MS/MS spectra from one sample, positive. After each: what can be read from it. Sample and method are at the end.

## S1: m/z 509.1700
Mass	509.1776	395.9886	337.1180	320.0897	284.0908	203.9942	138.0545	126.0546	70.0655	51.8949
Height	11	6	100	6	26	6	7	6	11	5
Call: Not annotated. RT 0.8 min.

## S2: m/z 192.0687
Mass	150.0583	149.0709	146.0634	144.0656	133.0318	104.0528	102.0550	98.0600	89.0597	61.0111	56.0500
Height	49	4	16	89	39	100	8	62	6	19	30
annotation	C5H12NO2S+ (loss of C2H2O)	-	C6H12NOS+ (loss of CH2O2)	C6H10NO3+ (loss of CH4S)	C5H9O2S+ (loss of C2H5NO)	C4H10NS+ (loss of C3H4O3)	C4H8NO2+ (loss of C3H6OS)	C5H8NO+ (loss of C2H6O2S)	-	C2H5S+ (loss of C5H9NO3)	C3H6N+ (loss of C4H8O3S)
Call: Neutral formula C7H13NO3S ([M+H]+); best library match N-acetyl-dl-methionine, SMILES CSCCC(N=C(C)O)C(=O)O. Ambiguous: CCCC(=O)NC(CS)C(=O)O fits too. RT 0.8 min.

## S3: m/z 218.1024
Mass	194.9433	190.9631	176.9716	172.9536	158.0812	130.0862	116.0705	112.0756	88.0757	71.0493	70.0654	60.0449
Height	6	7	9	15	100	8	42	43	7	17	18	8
annotation	-	-	-	-	C7H12NO3+ (loss of C2H4O2)	C6H12NO2+ (loss of C3H4O3)	C5H10NO2+ (loss of C4H6O3)	C6H10NO+ (loss of C3H6O4)	C4H10NO+ (loss of C5H6O4)	C4H7O+ (loss of C5H9NO4)	C4H8N+ (loss of C5H8O5)	C2H6NO+ (loss of C7H10O4)
Call: Ion C9H16NO5+, likely [M+H]+ of C9H15NO5; structure open. Likely class: Carboxylic acids and derivatives. (p = 0.97). RT 0.9 min.
Possible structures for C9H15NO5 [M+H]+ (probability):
- 2-acetamido-5-acetyloxypentanoic acid, CC(=O)NC(CCCOC(C)=O)C(=O)O: 27%
- other: 73%

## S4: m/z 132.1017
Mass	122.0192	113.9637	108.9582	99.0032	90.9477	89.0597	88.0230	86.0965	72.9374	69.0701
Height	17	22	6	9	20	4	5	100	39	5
annotation	-	-	-	-	-	C4H9O2+ (loss of C2H5N)	-	C5H12N+ (loss of CH2O2)	-	C5H9+ (loss of CH5NO2)
Call: Ion C6H14NO2+, likely [M+H]+ of C6H13NO2; structure open. (p = 0.97). RT 0.9 min.
Possible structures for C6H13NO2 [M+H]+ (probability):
- Leucine, CC(C)CC(N)C(=O)O: 14%
- Isoleucine, CCC(C)C(N)C(=O)O: 12%
- Norleucine, CCCCC(N)C(=O)O: 5%
- other: 69%

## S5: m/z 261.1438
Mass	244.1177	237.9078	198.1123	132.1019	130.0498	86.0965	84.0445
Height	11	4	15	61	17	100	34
annotation	C11H18NO5+ (loss of NH3)	-	C10H16NO3+ (loss of CH5NO2)	C6H14NO2+ (loss of C5H7NO3)	C5H8NO3+ (loss of C6H13NO2)	C5H12N+ (loss of C6H9NO5)	C4H6NO+ (loss of C7H15NO4)
Call: [M+H]+ of gamma-Glutamylleucine (C11H20N2O5); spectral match. CC(C)CC(NC(=O)CCC(N)C(=O)O)C(=O)O A positional isomer or stereoisomer could give the same spectrum. RT 0.9 min.

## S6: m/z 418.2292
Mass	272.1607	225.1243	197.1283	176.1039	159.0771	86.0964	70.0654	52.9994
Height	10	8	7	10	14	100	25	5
annotation	C12H22N3O4+ (loss of C5H10N2O3)	C11H17N2O3+ (loss of C6H15N3O4)	C10H17N2O2+	-	C6H11N2O3+	C5H12N+	C4H8N+	-
Call: Ion C17H32N5O7+, likely [M+H]+ of C17H31N5O7; structure open. (p = 0.98). RT 1.2 min.

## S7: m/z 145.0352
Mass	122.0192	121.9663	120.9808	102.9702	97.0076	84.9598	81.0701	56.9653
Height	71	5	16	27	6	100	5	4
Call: Not annotated. RT 1.2 min.

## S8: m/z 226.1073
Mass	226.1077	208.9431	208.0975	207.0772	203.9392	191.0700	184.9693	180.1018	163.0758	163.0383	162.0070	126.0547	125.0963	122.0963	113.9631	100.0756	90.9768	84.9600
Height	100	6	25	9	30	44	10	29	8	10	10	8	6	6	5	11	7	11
annotation	precursor	-	C11H14NO3+ (loss of H2O)	-	-	C11H11O3+ (loss of H2O + NH3)	-	C10H14NO2+ (loss of CH2O2)	C10H11O2+ (loss of CH5NO2)	C9H7O3+ (loss of C2H9NO)	-	C6H8NO2+ (loss of C5H8O2)	C8H13O+ (loss of C3H3NO3)	C8H12N+ (loss of C3H4O4)	-	C5H10NO+ (loss of C6H6O3)	-	-
Call: Ion formula C11H16NO4+; adduct and structure open. (p = 0.99). RT 1.3 min.

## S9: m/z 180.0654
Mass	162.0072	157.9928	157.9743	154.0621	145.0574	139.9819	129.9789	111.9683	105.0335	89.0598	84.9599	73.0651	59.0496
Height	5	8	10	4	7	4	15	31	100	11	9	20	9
annotation	-	-	-	-	-	-	-	-	C7H5O+ (loss of C2H5NO2)	-	-	-	C3H7O+ (loss of C6H3NO2)
Call: Ion formula C9H10NO3+; adduct and structure open. (p = 1.00). RT 1.3 min.

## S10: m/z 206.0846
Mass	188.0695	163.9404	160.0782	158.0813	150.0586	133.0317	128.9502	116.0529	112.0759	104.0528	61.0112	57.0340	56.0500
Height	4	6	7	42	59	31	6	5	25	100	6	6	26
annotation	-	-	C7H14NOS+ (loss of CH2O2)	C7H12NO3+ (loss of CH4S)	C5H12NO2S+ (*NC(CCSC)C(=O)O)	C5H9O2S+ (*C(CCSC)C(=O)O)	-	-	C6H10NO+ (loss of C2H6O2S)	C4H10NS+ (loss of C4H6O3)	C2H5S+ (loss of C6H11NO3)	C3H5O+ (loss of C5H11NO2S)	C3H6N+ (loss of C5H10O3S)
Call: Level 2: C8H15NO3S | [M+H]+ | CCC(=O)NC(CCSC)C(=O)O. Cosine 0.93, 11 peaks. RT 1.6 min.

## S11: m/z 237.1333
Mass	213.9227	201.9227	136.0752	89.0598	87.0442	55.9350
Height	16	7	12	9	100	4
annotation	-	-	-	C4H9O2+ (loss of C6H12O4)	C4H7O2+ (loss of C6H14O4)	-
Call: Ion C10H21O6+, likely [M+H]+ of C10H20O6; structure open. (p = 0.99). RT 1.7 min.
Possible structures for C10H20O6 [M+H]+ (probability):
- 2-[2-[2-(2-hydroxyethoxy)ethoxy]ethoxy]ethyl acetate, CC(=O)OCCOCCOCCOCCO (in silico): 20%
- other: 80%

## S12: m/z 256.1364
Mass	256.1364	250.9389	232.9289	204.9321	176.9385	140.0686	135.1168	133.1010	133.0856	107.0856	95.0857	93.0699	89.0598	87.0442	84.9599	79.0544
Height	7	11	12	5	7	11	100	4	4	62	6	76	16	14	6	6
annotation	precursor	-	-	-	-	-	C10H15+ (loss of C3H7NO2S)	C10H13+ (loss of C3H9NO2S)	-	C8H11+ (loss of C5H11NO2S)	C7H11+ (loss of C6H11NO2S)	C7H9+ (loss of C6H13NO2S)	-	C4H7O2+ (loss of C9H15NS)	-	C6H7+ (loss of C7H15NO2S)
Call: Ion formula C13H22NO2S+; adduct and structure open. (p = 1.00). RT 1.7 min.

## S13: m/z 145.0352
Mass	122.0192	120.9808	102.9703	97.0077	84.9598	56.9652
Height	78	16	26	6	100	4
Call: Unassigned. RT 1.7 min.

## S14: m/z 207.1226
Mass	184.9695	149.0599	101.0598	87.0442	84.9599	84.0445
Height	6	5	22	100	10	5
annotation	-	-	C5H9O2+ (loss of C4H10O3)	C4H7O2+ (loss of C5H12O3)	-	-
Call: Ion C9H19O5+, likely [M+H]+ of C9H18O5; structure open. (p = 0.97). RT 1.9 min.

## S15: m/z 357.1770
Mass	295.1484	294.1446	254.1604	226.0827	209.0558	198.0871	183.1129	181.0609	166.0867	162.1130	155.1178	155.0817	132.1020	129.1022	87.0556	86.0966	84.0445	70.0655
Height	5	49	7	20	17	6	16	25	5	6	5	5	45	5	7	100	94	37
annotation	-	C14H20N3O4+ (loss of CH5NO2)	-	C9H12N3O4+ (loss of C6H13NO2)	C9H9N2O4+ (loss of C6H16N2O2)	C8H12N3O3+ (loss of C7H13NO3)	C9H15N2O2+ (loss of C6H10N2O4)	C8H9N2O3+ (loss of C7H16N2O3)	C9H12NO2+ (loss of C6H13N3O4)	C7H16NO3+ (loss of C8H9N3O3)	C8H15N2O+	C7H11N2O2+	C6H14NO2+	C6H13N2O+	C3H7N2O+	C5H12N+	C4H6NO+	C4H8N+
Call: Ion C15H25N4O6+, likely [M+H]+ of C15H24N4O6; structure open. (p = 0.99). RT 1.9 min.

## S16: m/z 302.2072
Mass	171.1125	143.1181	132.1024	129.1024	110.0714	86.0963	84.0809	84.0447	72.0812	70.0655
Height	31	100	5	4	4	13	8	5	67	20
annotation	C8H15N2O2+ (loss of C6H13NO2)	C7H15N2O+ (loss of C7H13NO3)	C6H14NO2+ (loss of C8H14N2O2)	C6H13N2O+ (loss of C8H15NO3)	C5H8N3+ (loss of C9H20O4)	C5H12N+	C5H10N+	C4H6NO+	C4H10N+	C4H8N+
Call: Ion C14H28N3O4+, likely [M+H]+ of C14H27N3O4; structure open. (p = 0.98). RT 1.9 min.
Possible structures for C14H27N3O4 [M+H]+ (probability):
- Ala-Val-Ile, CCC(C)C(NC(=O)C(NC(=O)C(C)N)C(C)C)C(=O)O: 18%
- Ala-Val-Leu, CC(C)CC(NC(=O)C(NC(=O)C(C)N)C(C)C)C(=O)O: 12%
- other: 70%

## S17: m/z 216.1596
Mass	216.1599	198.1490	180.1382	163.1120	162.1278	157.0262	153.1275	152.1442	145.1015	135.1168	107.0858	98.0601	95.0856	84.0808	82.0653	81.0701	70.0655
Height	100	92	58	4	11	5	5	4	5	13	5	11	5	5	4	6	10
annotation	precursor	C11H20NO2+ (loss of H2O)	C11H18NO+ (loss of 2 H2O)	-	C11H16N+ (loss of 3 H2O)	-	-	C10H18N+ (loss of CH2O2 + H2O)	-	C10H15+ (loss of CH7NO3)	-	-	-	C5H10N+ (loss of C6H12O3)	C5H8N+ (loss of C6H14O3)	C6H9+ (loss of C5H13NO3)	C4H8N+ (loss of C7H14O3)
Call: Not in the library, but it fragments like swainsonine (OC1CN2CCCC(O)C2C1O) offset by +42.0470 = +C3H6. 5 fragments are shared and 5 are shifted. So [M+H]+ of C11H21NO3. The formula is firmer than the structure. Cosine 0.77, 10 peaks. RT 2.0 min.

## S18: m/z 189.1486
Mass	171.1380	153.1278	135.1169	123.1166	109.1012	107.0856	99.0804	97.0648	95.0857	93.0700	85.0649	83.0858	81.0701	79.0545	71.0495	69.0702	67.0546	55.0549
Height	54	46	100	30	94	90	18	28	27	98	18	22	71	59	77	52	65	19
annotation	C10H19O2+ (loss of H2O)	C10H17O+ (loss of 2 H2O)	C10H15+ (loss of 3 H2O)	C9H15+ (loss of CH6O3)	C8H13+ (loss of C2H8O3)	C8H11+ (loss of C2H10O3)	C6H11O+ (loss of C4H10O2)	C6H9O+ (loss of C4H12O2)	C7H11+ (loss of C3H10O3)	C7H9+ (loss of C3H12O3)	C5H9O+ (loss of C5H12O2)	C6H11+ (loss of C4H10O3)	C6H9+ (loss of C4H12O3)	C6H7+ (loss of C4H14O3)	C4H7O+ (loss of C6H14O2)	C5H9+ (loss of C5H12O3)	C5H7+ (loss of C5H14O3)	C4H7+ (loss of C6H14O3)
Call: Ion C10H21O3+, likely [M+H]+ of C10H20O3; structure open. (p = 0.94). RT 2.0 min.
Possible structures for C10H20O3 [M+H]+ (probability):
- 10-Hydroxydecanoic acid, O=C(O)CCCCCCCCCO: 6%
- 2,6-Dimethyl-7-octene-2,3,6-triol, C=CC(C)(O)CCC(O)C(C)(C)O: 4%
- other: 90%

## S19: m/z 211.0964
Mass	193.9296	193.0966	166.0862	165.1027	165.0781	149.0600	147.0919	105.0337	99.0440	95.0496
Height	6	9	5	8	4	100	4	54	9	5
annotation	-	-	-	-	-	C9H9O2+ (loss of C2H6O2)	-	C7H5O+ (loss of C4H10O3)	C5H7O2+ (loss of C6H8O2)	C6H7O+ (loss of C5H8O3)
Call: Ion C11H15O4+, likely [M+H]+ of C11H14O4; structure open. (p = 0.96). RT 2.1 min.
Possible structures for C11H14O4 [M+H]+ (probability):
- 2-(2-Hydroxyethoxy)ethyl benzoate, O=C(OCCOCCO)c1ccccc1: 57%
- other: 43%

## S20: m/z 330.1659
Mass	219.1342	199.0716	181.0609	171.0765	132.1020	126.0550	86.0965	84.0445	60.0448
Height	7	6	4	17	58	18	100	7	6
annotation	C9H19N2O4+ (loss of C5H5NO2)	C8H11N2O4+ (loss of C6H13NO2)	C8H9N2O3+ (loss of C6H15NO3)	C7H11N2O3+ (loss of C7H13NO3)	C6H14NO2+ (loss of C8H10N2O4)	C6H8NO2+	C5H12N+	C4H6NO+	C2H6NO+
Call: Ion C14H24N3O6+, likely [M+H]+ of C14H23N3O6; structure open. (p = 0.77). RT 2.1 min.
Possible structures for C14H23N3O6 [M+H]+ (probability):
- CC(C)CC(NC(=O)C(CO)NC(=O)C1CCC(=O)N1)C(=O)O (in silico): 7%
- CCC(C)C(NC(=O)C(CO)NC(=O)C1CCC(=O)N1)C(=O)O (in silico): 7%
- other: 86%

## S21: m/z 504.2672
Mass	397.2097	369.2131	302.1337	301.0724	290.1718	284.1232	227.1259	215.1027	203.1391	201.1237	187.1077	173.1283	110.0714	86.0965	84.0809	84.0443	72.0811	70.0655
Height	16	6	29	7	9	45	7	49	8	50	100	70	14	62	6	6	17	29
annotation	-	-	C12H20N3O6+	-	C12H24N3O5+	C12H18N3O5+	-	C9H15N2O4+	C9H19N2O3+	C9H17N2O3+	C8H15N2O3+	C8H17N2O2+	C5H8N3+	C5H12N+	C5H10N+	C4H6NO+	C4H10N+	C4H8N+
Call: Ion C21H38N5O9+, likely [M+H]+ of C21H37N5O9; structure open. (p = 0.99). RT 2.3 min.

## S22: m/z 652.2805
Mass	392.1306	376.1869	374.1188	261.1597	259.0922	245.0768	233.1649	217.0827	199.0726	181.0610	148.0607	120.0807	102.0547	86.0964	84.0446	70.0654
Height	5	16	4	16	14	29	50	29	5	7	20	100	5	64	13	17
annotation	C14H22N3O10+	C19H26N3O5+	C14H20N3O9+	C15H21N2O2+	C10H15N2O6+	C9H13N2O6+	C14H21N2O+	C8H13N2O5+	-	C8H9N2O3+	C5H10NO4+	C8H10N+	C4H8NO2+	C5H12N+	C4H6NO+	C4H8N+
Call: Ion C29H42N5O12+, likely [M+H]+ of C29H41N5O12; structure open. Likely class: Polypeptides. (p = 1.00). RT 2.3 min.
Possible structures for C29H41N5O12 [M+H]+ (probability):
- CCC(C)C(NC(=O)C(N)Cc1ccccc1)C(=O)NC(CC(=O)O)C(=O)NC(CCC(=O)O)C(=O)NC(CCC(=O)O)C(=O)O (in silico): 15%
- CC(C)CC(NC(=O)C(N)Cc1ccccc1)C(=O)NC(CC(=O)O)C(=O)NC(CCC(=O)O)C(=O)NC(CCC(=O)O)C(=O)O (in silico): 6%
- other: 79%

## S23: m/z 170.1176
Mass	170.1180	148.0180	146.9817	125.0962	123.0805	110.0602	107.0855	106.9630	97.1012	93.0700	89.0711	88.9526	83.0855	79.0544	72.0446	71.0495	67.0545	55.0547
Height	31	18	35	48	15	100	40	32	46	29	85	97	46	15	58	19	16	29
annotation	precursor	-	-	C8H13O+ (loss of CH3NO)	C8H11O+ (loss of CH5NO)	C6H8NO+ (loss of C3H8O)	C8H11+ (loss of CH5NO2)	-	C7H13+ (loss of C2H3NO2)	C7H9+ (loss of C2H7NO2)	-	-	C6H11+ (loss of C3H5NO2)	C6H7+ (loss of C3H9NO2)	C3H6NO+ (loss of C6H10O)	C4H7O+ (loss of C5H9NO)	C5H7+ (loss of C4H9NO2)	C4H7+ (loss of C5H9NO2)
Call: Ion formula C9H16NO2+; adduct and structure open. (p = 0.98). RT 2.5 min.

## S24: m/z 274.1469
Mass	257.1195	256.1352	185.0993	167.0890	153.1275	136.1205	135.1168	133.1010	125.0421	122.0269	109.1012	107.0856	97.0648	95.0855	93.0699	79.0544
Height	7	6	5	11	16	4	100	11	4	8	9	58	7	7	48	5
annotation	C13H21O3S+ (loss of NH3)	-	C10H17OS+ (loss of C3H7NO2)	C10H15S+ (loss of C3H9NO3)	C10H17O+ (loss of C3H7NO2S)	-	C10H15+ (loss of C3H9NO3S)	C10H13+ (loss of C3H11NO3S)	C7H9S+ (loss of C6H15NO3)	C3H8NO2S+ (loss of C10H16O)	C8H13+ (loss of C5H11NO3S)	C8H11+ (loss of C5H13NO3S)	C6H9O+ (loss of C7H15NO2S)	C7H11+ (loss of C6H13NO3S)	C7H9+ (loss of C6H15NO3S)	C6H7+ (loss of C7H17NO3S)
Call: Ion formula C13H24NO3S+; adduct and structure open. (p = 0.99). RT 2.5 min.

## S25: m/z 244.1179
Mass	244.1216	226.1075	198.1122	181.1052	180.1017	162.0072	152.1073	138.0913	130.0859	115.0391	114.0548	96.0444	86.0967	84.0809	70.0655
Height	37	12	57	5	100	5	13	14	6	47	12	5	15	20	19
annotation	-	C11H16NO4+ (loss of H2O)	C10H16NO3+ (loss of CH2O2)	-	C10H14NO2+ (loss of CH2O2 + H2O)	-	C9H14NO+ (loss of C2H4O4)	C8H12NO+ (loss of C3H6O4)	C6H12NO2+ (loss of C5H6O3)	C5H7O3+ (loss of C6H11NO2)	C5H8NO2+ (loss of C6H10O3)	C5H6NO+ (loss of C6H12O4)	C5H12N+ (loss of C6H6O5)	C5H10N+ (loss of C6H8O5)	C4H8N+ (loss of C7H10O5)
Call: Ion C11H18NO5+, likely [M+H]+ of C11H17NO5; structure open. (p = 0.73). RT 2.5 min.
Possible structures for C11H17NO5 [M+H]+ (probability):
- 1-(4-carboxybutanoylamino)cyclopentane-1-carboxylic acid, O=C(O)CCCC(=O)NC1(C(=O)O)CCCC1: 28%
- other: 72%

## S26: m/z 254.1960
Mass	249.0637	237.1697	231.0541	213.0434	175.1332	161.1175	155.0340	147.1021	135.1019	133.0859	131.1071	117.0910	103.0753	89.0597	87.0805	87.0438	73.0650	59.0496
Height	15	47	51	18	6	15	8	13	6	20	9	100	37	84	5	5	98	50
annotation	-	C11H25O5+ (loss of NH3)	-	-	C9H19O3+ (loss of C2H9NO2)	C8H17O3+ (loss of C3H11NO2)	-	-	C6H15O3+ (loss of C5H13NO2)	C6H13O3+ (loss of C5H15NO2)	C7H15O2+ (loss of C4H13NO3)	C6H13O2+ (loss of C5H15NO3)	C5H11O2+ (loss of C6H17NO3)	C4H9O2+ (loss of C7H19NO3)	C5H11O+ (loss of C6H17NO4)	C4H7O2+ (loss of C7H21NO3)	C4H9O+ (loss of C7H19NO4)	C3H7O+ (loss of C8H21NO4)
Call: Ion C11H28NO5+, likely [M+NH4]+ of C11H24O5; structure open. (p = 0.99). RT 2.6 min.
Possible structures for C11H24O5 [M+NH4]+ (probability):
- 1-[2-[2-(2-ethoxyethoxy)ethoxy]ethoxy]-2-methoxyethane, CCOCCOCCOCCOCCOC: 30%
- other: 70%

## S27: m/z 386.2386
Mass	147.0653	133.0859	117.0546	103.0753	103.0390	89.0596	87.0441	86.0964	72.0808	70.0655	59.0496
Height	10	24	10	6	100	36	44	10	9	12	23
annotation	C6H11O4+	C6H13O3+	C5H9O3+	C5H11O2+	C4H7O3+	C4H9O2+	C4H7O2+	-	-	-	C3H7O+
Call: Ion C16H36NO9+, likely [M+NH4]+ of C16H32O9; structure open. (p = 0.98). RT 2.8 min.
Possible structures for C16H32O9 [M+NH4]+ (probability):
- COCCOCCOCCOCCOCCOCCOCC(=O)OC: 50%
- COCCOCCOCCOCCOCCOCCOCCC(=O)O: 8%
- other: 42%

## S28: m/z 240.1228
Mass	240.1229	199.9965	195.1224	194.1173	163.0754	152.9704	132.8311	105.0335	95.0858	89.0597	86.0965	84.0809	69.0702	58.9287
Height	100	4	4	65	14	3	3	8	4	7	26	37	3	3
annotation	precursor	-	-	C11H16NO2+ (loss of CH2O2)	C10H11O2+ (loss of C2H7NO2)	-	-	C7H5O+ (loss of C5H13NO3)	C7H11+ (loss of C5H7NO4)	C4H9O2+ (loss of C8H9NO2)	C5H12N+ (loss of C7H6O4)	C5H10N+ (loss of C7H8O4)	C5H9+ (loss of C7H9NO4)	-
Call: Ion C12H18NO4+, likely [M+H]+ of C12H17NO4; structure open. (p = 0.81). RT 2.9 min.

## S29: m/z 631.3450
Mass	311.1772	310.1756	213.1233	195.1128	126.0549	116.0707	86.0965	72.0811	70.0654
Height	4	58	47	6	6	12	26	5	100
annotation	-	C15H24N3O4+	C10H17N2O3+	C10H15N2O2+	C6H8NO2+	C5H10NO2+	C5H12N+	C4H10N+	C4H8N+
Call: Ion formula C31H47N6O8+; adduct and structure open. (p = 0.99). RT 2.9 min.

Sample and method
Organism: Homo sapiens
Mass spectrometer: Q Exactive
Preparation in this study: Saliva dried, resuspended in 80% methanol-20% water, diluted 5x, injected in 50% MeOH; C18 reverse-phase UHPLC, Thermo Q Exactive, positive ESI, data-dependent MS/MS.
Run details: material: saliva; extract: 80% methanol; time: 12:00 h
Dataset: SEED - Saliva Dataset
Keywords: saliva, human, SEED
MassIVE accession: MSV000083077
